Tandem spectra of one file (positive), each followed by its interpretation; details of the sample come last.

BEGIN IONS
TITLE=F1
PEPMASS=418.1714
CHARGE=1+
365.1231 100 C18H21O8+ (loss of 2 H2O + NH3)
383.1332 98 C18H23O9+ (loss of H2O + NH3)
337.1286 79 C17H21O7+ (loss of CH7NO3)
319.1177 71 C17H19O6+ (loss of CH9NO4)
347.1124 55 C18H19O7+ (loss of H9NO3)
291.1228 40 C16H19O5+
355.1385 40 C17H23O8+ (loss of CH5NO2)
305.1021 38 C16H17O6+
337.0917 35 C16H17O8+ (loss of C2H11NO2)
277.1074 34 C15H17O5+
END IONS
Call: Likely formula C18H24O10 ([M+NH4]+, ion C18H28NO10+). Confidence 0.94. tR 3.5 min.

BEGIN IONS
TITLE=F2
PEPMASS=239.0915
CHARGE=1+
221.0803 100 C12H13O4+ (loss of H2O)
161.0962 94 C11H13O+ (loss of CH2O4)
179.0701 83 C10H11O3+ (loss of C2H4O2)
151.0755 82 C9H11O2+ (loss of C3H4O3)
175.0755 65 C11H11O2+ (loss of CH2O2 + H2O)
203.0703 60 C12H11O3+ (loss of 2 H2O)
239.0914 50 precursor
153.0547 48 C8H9O3+ (loss of C4H6O2)
137.0598 44 C8H9O2+
181.0496 43 C9H9O4+ (loss of C3H6O)
END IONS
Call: Ion formula C12H15O5+; adduct and structure open. Confidence 1.00. tR 3.6 min.

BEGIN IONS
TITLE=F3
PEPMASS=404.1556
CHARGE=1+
369.1176 100 C17H21O9+ (loss of H2O + NH3)
351.1071 89 C17H19O8+ (loss of 2 H2O + NH3)
323.1125 85 C16H19O7+ (loss of CH7NO3)
305.1020 54 C16H17O6+ (loss of CH9NO4)
351.1443 52
341.1226 50 C16H21O8+ (loss of CH5NO2)
277.1071 42 C15H17O5+
333.0962 39 C17H17O7+ (loss of H9NO3)
333.1336 38
291.0863 37 C15H15O6+
END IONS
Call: Likely formula C17H22O10 ([M+NH4]+, ion C17H26NO10+). Confidence 0.94. tR 3.6 min.

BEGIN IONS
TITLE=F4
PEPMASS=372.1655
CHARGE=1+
337.1285 100 C17H21O7+ (loss of H2O + NH3)
319.1178 71 C17H19O6+ (loss of 2 H2O + NH3)
355.1395 61 C17H23O8+ (loss of NH3)
291.1228 55 C16H19O5+ (loss of CH7NO3)
273.1123 42 C16H17O4+ (loss of CH9NO4)
337.0915 38
309.1339 36 C16H21O6+ (loss of CH5NO2)
245.1174 29 C15H17O3+
309.0971 28 C15H17O7+ (loss of C2H9NO)
319.1544 25
END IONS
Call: Likely formula C17H22O8 ([M+NH4]+, ion C17H26NO8+). Confidence 0.96. tR 3.6 min.

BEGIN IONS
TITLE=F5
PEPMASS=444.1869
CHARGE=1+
409.1508 100 C20H25O9+ (loss of H2O + NH3)
391.1398 98 C20H23O8+ (loss of 2 H2O + NH3)
409.1118 83
363.1448 74 C19H23O7+ (loss of CH7NO3)
345.1339 70 C19H21O6+ (loss of CH9NO4)
363.1070 63 C18H19O8+ (loss of C2H11NO2)
391.1008 62
373.1286 57 C20H21O7+ (loss of H9NO3)
381.1180 47 C18H21O9+ (loss of C2H9NO)
345.0965 46 C18H17O7+ (loss of C2H13NO3)
END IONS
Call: Likely formula C20H26O10 ([M+NH4]+, ion C20H30NO10+). Confidence 0.95. tR 3.6 min.

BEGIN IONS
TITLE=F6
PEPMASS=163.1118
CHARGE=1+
163.1119 100 precursor
145.1013 52
121.1013 40
93.0700 24 C7H9+ (loss of C4H6O)
119.0856 15 C9H11+ (loss of C2H4O)
107.0856 12 C8H11+ (loss of C3H4O)
117.0547 10
81.0701 10 C6H9+ (loss of C5H6O)
117.0697 8 C9H9+ (loss of C2H6O)
135.0805 8 C9H11O+ (loss of C2H4)
END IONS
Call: Ion formula C11H15O+; adduct and structure open. Confidence 1.00. tR 3.7 min.

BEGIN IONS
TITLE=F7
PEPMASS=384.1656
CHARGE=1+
349.1292 100 C18H21O7+ (loss of H2O + NH3)
367.1412 82
331.1178 60 C18H19O6+ (loss of 2 H2O + NH3)
303.1230 54 C17H19O5+ (loss of CH7NO3)
321.1346 37 C17H21O6+ (loss of CH5NO2)
285.1124 31 C17H17O4+ (loss of CH9NO4)
384.1673 28 precursor
257.1176 24 C16H17O3+
331.1544 24
349.0917 19
END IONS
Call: Likely formula C18H22O8 ([M+NH4]+, ion C18H26NO8+). Confidence 0.99. tR 3.7 min.

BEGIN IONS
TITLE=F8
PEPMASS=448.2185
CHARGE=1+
205.0862 100 C12H13O3+
155.0704 67 C8H11O3+
97.0650 55 C6H9O+
127.0755 37 C7H11O2+
223.0964 28 C12H15O4+
137.0599 28 C8H9O2+
359.1502 23 C20H23O6+ (loss of H11NO4)
377.1606 22 C20H25O7+ (loss of H9NO3)
395.1342 20
177.0913 20 C11H13O2+
END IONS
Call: Likely formula C20H30O10 ([M+NH4]+, ion C20H34NO10+). Confidence 0.97. tR 3.7 min.

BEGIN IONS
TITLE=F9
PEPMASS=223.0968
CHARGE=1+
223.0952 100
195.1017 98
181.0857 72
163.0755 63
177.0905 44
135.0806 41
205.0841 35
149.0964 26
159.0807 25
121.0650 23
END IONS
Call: Unknown. tR 3.7 min.

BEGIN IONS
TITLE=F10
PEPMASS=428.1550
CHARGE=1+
393.1177 100 C19H21O9+ (loss of H2O + NH3)
393.1561 70
375.1444 68
347.1126 60 C18H19O7+ (loss of CH7NO3)
365.1233 52 C18H21O8+ (loss of CH5NO2)
411.1203 52
375.1067 47
347.1497 47
329.1386 45
329.1016 37 C18H17O6+ (loss of CH9NO4)
END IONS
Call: Likely formula C19H22O10 ([M+NH4]+, ion C19H26NO10+). Confidence 0.90. tR 3.8 min.

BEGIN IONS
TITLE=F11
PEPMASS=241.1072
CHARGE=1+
195.1017 100 C11H15O3+ (loss of CH2O2)
181.0860 59 C10H13O3+ (loss of C2H4O2)
223.0967 48 C12H15O4+ (loss of H2O)
177.0912 25 C11H13O2+ (loss of CH2O2 + H2O)
163.0755 17 C10H11O2+ (loss of C2H6O3)
135.0805 16 C9H11O+
149.0963 12
121.0649 12 C8H9O+
205.0861 10 C12H13O3+ (loss of 2 H2O)
166.0500 7
END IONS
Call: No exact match. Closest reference: 7,8-dihydroxy-3,5,7-trimethyl-8,8a-dihydro-1H-isochromen-6(7H)-one, CC1=CC2=C(C)C(=O)C(C)(O)C(O)C2CO1 ([M+H]+ 225.1121), shifted by +15.9949 (+O). Formula C12H16O5, [M+H]+. The formula is firmer than the structure. tR 3.8 min.

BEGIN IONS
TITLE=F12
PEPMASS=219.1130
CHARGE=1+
160.0758 100 C10H10NO+ (loss of C2H5NO)
159.0919 75 C10H11N2+ (loss of C2H4O2)
177.1024 42 C10H13N2O+ (loss of C2H2O)
219.1135 20 precursor
201.1024 19 C12H13N2O+ (loss of H2O)
132.0808 5 C9H10N+ (loss of C3H5NO2)
END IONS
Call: Likely formula C12H14N2O2 ([M+H]+, ion C12H15N2O2+). Class: Indoles and derivatives. Confidence 1.00. tR 3.8 min.
Possible structures for C12H14N2O2 [M+H]+ (probability): N-Acetylserotonin, CC(=O)NCCc1c[nH]c2ccc(O)cc12, p=0.11; 3a-acetoxyl-1,2,3,3a,8,8a-hexahydropyrrolo-[2,3-b]indol, CC(=O)OC12CCNC1Nc1ccccc12, p=0.03; something else, p=0.86

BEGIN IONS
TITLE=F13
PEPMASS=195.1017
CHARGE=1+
195.1023 100 precursor
149.0963 39
177.0909 34 C11H13O2+ (loss of H2O)
135.0805 30 C9H11O+ (loss of C2H4O2)
93.0700 18 C7H9+
153.0912 18 C9H13O2+ (loss of C2H2O)
121.0649 17 C8H9O+ (loss of C3H6O2)
107.0856 16 C8H11+ (loss of C3H4O3)
95.0492 15 C6H7O+
99.0442 13 C5H7O2+ (loss of C6H8O)
END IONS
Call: Ion formula C11H15O3+; adduct and structure open. Confidence 1.00. tR 3.9 min.

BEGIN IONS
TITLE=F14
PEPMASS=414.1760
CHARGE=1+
379.1392 100 C19H23O8+ (loss of H2O + NH3)
361.1284 72 C19H21O7+ (loss of 2 H2O + NH3)
333.1333 58 C18H21O6+ (loss of CH7NO3)
397.1502 52 C19H25O9+ (loss of NH3)
315.1230 51 C18H19O5+ (loss of CH9NO4)
351.1445 38 C18H23O7+ (loss of CH5NO2)
379.1008 33
343.1178 31 C19H19O6+ (loss of H9NO3)
287.1278 29 C17H19O4+
273.1124 26 C16H17O4+
END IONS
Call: Likely formula C19H24O9 ([M+NH4]+, ion C19H28NO9+). Confidence 0.98. tR 4.0 min.

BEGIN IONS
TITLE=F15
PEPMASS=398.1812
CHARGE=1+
363.1450 100 C19H23O7+ (loss of H2O + NH3)
381.1559 73 C19H25O8+ (loss of NH3)
345.1338 71 C19H21O6+ (loss of 2 H2O + NH3)
363.1072 60
317.1390 56 C18H21O5+ (loss of CH7NO3)
299.1280 44 C18H19O4+ (loss of CH9NO4)
381.1181 42
317.1020 33 C17H17O6+ (loss of C2H11NO2)
335.1129 33 C17H19O7+ (loss of C2H9NO)
335.1499 32 C18H23O6+ (loss of CH5NO2)
END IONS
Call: Likely formula C19H24O8 ([M+NH4]+, ion C19H28NO8+). Confidence 0.99. tR 4.0 min.

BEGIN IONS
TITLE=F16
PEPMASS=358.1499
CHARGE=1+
323.1126 100 C16H19O7+ (loss of H2O + NH3)
341.1229 57 C16H21O8+ (loss of NH3)
277.1072 56 C15H17O5+ (loss of CH7NO3)
305.1022 49 C16H17O6+ (loss of 2 H2O + NH3)
295.1179 49 C15H19O6+ (loss of CH5NO2)
323.1494 44
305.1385 36
259.0968 28 C15H15O4+ (loss of CH9NO4)
231.1019 27 C14H15O3+
249.1125 24 C14H17O4+
END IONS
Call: Likely formula C16H20O8 ([M+NH4]+, ion C16H24NO8+). Confidence 0.96. tR 4.0 min.

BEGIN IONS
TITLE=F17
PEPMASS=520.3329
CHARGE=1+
89.0599 100 C4H9O2+ (piece *CCOCCO)
133.0861 69
177.1124 17 C8H17O4+ (piece *CCOCCOCCOCCO)
503.3065 10 C22H47O12+ (loss of NH3)
87.0442 9 C4H7O2+
131.0703 3 C6H11O3+
END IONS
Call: C22H46O12, seen as [M+NH4]+. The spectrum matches undecaethylene glycol, OCCOCCOCCOCCOCCOCCOCCOCCOCCOCCOCCO (MSI level 2). (Organic oxygen compounds > Organooxygen compounds). tR 4.0 min.

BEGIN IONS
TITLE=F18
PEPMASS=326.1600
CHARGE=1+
326.1600 100 precursor
280.1546 100 C15H22NO4+ (loss of CH2O2)
80.0497 20 C5H6N+
262.1439 19 C15H20NO3+ (loss of CH2O2 + H2O)
175.1120 19 C12H15O+
202.1228 18 C13H16NO+
203.1067 16 C13H15O2+
207.1384 16 C13H19O2+
140.0707 16 C7H10NO2+
95.0856 15 C7H11+
END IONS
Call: Level 3: related to the [M+H]+ ion of 3-Pyrrolidineacetic acid, 2-carboxy-4-[(1Z,3E,5R)-5-carboxy-1-methyl-1,3-hexadien-1-yl]-, (2S,3S,4S)-, CC(=CC=CC(C)C(=O)O)C1CNC(C(=O)O)C1CC(=O)O, with +CH2 (+14.0157 Da). Ion C16H24NO6+, neutral C16H23NO6. Suggests one more CH2 (methylated form or homolog). The scaffold is a hypothesis. tR 4.0 min.

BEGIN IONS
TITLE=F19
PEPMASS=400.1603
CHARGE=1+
365.1231 100 C18H21O8+ (loss of H2O + NH3)
383.1341 69 C18H23O9+ (loss of NH3)
319.1177 64 C17H19O6+ (loss of CH7NO3)
347.1125 61 C18H19O7+ (loss of 2 H2O + NH3)
337.1284 49 C17H21O7+ (loss of CH5NO2)
347.1497 48
365.1611 42
301.1071 34 C17H17O5+ (loss of CH9NO4)
273.1124 32 C16H17O4+
301.1436 31
END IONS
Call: Likely formula C18H22O9 ([M+NH4]+, ion C18H26NO9+). Confidence 0.99. tR 4.0 min.

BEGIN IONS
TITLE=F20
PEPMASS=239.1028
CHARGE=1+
239.1030 100 precursor
221.0926 80 C11H13N2O3+ (loss of H2O)
207.0767 77 C10H11N2O3+ (loss of CH4O)
161.0712 72 C9H9N2O+ (loss of C2H6O3)
189.0661 12 C10H9N2O2+ (loss of CH6O2)
179.0823 10 C9H11N2O2+ (loss of C2H4O2)
133.0760 9 C8H9N2+
193.0988 7
147.0554 4 C8H7N2O+ (loss of C3H8O3)
180.0892 4
END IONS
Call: Likely formula C11H14N2O4 ([M+H]+, ion C11H15N2O4+). Confidence 0.99. tR 4.0 min.
Possible structures for C11H14N2O4 [M+H]+ (probability): 3-[5-(3-methoxy-3-oxopropyl)pyrazin-2-yl]propanoic acid, COC(=O)CCc1cnc(CCC(=O)O)cn1, p=0.18; something else, p=0.82

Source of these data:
Source given for the study: Ocean Environmental Samples
Mass spectrometer: Q Exactive
Setting: ocean, CCE P2107 cruise
Method: Q Exactive
Dataset: 220420 CCEP2107JA EnvMetabOrbi
Tags: Ocean
